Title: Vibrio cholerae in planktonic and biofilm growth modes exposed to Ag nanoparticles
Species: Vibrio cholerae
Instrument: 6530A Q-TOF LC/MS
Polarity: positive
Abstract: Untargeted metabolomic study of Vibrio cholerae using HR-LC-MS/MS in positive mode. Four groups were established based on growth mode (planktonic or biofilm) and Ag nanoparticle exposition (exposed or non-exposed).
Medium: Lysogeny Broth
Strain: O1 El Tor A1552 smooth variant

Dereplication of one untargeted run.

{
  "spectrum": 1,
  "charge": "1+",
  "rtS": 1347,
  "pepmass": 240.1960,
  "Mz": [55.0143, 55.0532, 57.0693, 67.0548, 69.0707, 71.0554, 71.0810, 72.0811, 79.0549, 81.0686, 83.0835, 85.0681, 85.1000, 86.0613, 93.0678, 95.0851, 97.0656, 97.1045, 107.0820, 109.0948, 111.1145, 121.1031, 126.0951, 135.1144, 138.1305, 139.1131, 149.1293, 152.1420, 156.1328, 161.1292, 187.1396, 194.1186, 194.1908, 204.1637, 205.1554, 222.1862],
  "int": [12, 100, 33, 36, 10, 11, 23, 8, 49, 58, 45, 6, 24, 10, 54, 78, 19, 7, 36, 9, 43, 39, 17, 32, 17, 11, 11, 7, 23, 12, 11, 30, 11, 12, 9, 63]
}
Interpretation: Ion formula C14H26NO2+; adduct and structure open. (p = 0.91)

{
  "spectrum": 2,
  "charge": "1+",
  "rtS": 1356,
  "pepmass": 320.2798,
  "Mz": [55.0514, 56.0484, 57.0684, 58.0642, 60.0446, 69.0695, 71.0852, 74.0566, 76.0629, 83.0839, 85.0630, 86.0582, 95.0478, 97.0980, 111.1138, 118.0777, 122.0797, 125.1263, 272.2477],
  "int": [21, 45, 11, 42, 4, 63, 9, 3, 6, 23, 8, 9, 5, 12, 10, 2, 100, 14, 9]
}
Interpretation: Ion formula C17H38NO4+; adduct and structure open. (p = 0.97)

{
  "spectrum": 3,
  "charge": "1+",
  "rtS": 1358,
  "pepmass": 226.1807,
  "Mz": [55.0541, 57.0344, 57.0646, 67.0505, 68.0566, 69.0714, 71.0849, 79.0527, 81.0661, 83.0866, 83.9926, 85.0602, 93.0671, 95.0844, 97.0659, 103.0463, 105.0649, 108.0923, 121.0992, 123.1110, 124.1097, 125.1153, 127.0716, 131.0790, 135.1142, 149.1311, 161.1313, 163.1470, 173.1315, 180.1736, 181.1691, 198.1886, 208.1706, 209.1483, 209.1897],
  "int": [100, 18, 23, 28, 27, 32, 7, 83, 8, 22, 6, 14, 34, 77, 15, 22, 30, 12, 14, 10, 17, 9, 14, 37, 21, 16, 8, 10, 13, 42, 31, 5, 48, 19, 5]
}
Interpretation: Ion formula C13H24NO2+; adduct and structure open. (p = 0.97)

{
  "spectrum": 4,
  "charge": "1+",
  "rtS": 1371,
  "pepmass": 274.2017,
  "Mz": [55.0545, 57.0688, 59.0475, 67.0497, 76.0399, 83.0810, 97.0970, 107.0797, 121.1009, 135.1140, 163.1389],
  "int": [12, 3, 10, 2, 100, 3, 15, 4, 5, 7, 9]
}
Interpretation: Likely formula C14H27NO4 ([M+H]+, ion C14H28NO4+). Class: Carboxylic acids and derivatives. (p = 0.95)

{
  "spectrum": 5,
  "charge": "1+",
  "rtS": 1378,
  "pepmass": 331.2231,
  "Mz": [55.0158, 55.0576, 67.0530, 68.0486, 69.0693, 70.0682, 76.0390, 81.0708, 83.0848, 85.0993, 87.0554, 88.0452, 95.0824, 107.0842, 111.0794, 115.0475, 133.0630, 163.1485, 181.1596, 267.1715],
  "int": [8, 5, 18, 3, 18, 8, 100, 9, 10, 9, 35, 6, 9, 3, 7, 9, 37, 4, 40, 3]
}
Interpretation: Likely formula C16H30N2O5 ([M+H]+, ion C16H31N2O5+). Class: Carboxylic acids and derivatives. (p = 0.95).
Candidates for C16H30N2O5 [M+H]+, with the chance of each: CCCCCCCCCC(O)CC(=O)NCC(=O)NCC(=O)O (in silico): 0.20; none of these: 0.80

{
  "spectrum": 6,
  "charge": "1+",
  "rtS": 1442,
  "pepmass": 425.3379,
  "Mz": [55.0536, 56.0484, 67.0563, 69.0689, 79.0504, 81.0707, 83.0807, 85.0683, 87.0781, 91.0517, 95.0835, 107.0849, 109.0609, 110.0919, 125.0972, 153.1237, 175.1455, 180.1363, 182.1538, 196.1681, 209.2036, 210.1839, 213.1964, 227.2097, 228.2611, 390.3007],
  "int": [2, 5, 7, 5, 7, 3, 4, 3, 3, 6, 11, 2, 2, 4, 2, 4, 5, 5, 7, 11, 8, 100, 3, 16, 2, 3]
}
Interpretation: Ion formula C24H45N2O4+; adduct and structure open. (p = 0.91)

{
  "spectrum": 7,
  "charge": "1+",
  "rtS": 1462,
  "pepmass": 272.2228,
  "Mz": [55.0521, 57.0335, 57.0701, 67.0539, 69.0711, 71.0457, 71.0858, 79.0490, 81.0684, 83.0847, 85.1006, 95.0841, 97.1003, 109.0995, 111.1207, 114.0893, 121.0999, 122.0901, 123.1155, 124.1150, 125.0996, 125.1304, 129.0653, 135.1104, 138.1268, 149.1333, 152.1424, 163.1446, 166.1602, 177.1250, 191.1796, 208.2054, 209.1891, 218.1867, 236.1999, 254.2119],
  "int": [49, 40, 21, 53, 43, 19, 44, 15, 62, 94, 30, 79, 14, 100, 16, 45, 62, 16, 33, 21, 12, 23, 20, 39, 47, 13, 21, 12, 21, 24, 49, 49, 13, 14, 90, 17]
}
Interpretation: Likely formula C15H29NO3 ([M+H]+, ion C15H30NO3+). (p = 0.92).
Candidates for C15H29NO3 [M+H]+, with the chance of each: 15-amino-15-oxopentadecanoic acid, NC(=O)CCCCCCCCCCCCCC(=O)O (in silico): 0.13; none of these: 0.87

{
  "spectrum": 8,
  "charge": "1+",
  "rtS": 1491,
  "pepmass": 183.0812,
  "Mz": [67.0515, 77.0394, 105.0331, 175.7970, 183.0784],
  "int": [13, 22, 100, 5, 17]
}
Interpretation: Likely formula C13H10O ([M+H]+, ion C13H11O+). Class: Benzene and substituted derivatives. (p = 0.92).
Candidates for C13H10O [M+H]+, with the chance of each: Benzophenone, O=C(c1ccccc1)c1ccccc1: 0.48; 1-phenylhepta-3,5-diyn-1-one, CC#CC#CCC(=O)c1ccccc1: 0.04; none of these: 0.48

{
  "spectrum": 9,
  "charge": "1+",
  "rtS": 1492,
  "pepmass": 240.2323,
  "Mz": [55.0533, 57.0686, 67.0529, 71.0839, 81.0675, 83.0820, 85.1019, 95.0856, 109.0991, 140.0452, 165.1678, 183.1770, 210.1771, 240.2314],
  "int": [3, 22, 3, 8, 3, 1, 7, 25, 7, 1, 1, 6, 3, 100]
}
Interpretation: Ion formula C15H30NO+; adduct and structure open. (p = 1.00)

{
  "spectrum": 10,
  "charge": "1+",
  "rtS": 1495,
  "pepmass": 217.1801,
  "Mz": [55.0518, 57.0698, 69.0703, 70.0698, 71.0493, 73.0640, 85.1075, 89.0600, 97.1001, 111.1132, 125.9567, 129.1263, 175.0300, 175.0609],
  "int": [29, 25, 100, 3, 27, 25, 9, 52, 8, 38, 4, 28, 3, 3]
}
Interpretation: Likely formula C12H24O3 ([M+H]+, ion C12H25O3+). (p = 0.92).
Candidates for C12H24O3 [M+H]+, with the chance of each: CC(C)C(=O)OCC(C)(C)C(O)C(C)C: 0.28; (1-hydroxy-2,2,4-trimethylpentan-3-yl) 2-methylpropanoate, CC(C)C(=O)OC(C(C)C)C(C)(C)CO: 0.07; 3-hydroxy-2,4,4-trimethylpentyl 2-methylpropanoate, CC(C)C(=O)OCC(C)C(O)C(C)(C)C: 0.03; CC(C)C(=O)OC(C(C)CO)C(C)(C)C: 0.03; none of these: 0.59

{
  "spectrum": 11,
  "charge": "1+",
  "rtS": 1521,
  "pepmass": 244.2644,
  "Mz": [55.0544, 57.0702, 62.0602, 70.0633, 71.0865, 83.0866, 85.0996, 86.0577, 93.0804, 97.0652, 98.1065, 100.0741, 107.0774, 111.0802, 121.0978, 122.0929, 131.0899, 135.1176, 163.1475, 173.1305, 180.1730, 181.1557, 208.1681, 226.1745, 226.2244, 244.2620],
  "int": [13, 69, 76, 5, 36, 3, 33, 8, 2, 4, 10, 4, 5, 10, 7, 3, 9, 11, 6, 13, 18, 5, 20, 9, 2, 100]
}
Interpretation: Likely formula C15H33NO ([M+H]+, ion C15H34NO+). (p = 0.93).
Candidates for C15H33NO [M+H]+, with the chance of each: 2-(tridecan-2-ylamino)ethanol, CCCCCCCCCCCC(C)NCCO: 0.15; none of these: 0.85

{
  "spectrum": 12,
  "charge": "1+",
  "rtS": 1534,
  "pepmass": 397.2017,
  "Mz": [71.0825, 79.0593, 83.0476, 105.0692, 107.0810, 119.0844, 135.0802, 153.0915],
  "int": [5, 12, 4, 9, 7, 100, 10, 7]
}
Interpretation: Ion formula C24H29O5+; adduct and structure open. (p = 0.96).
Candidates for C24H30O6 [M+H-H2O]+, with the chance of each: Dimethyldibenzylidene sorbitol, Cc1ccc(C2OC3COC(c4ccc(C)c(C)c4)OC3C(C(O)CO)O2)cc1C: 0.21; Cc1ccc(C)c(C2OC3COC(c4cc(C)ccc4C)OC3C(C(O)CO)O2)c1: 0.07; none of these: 0.72
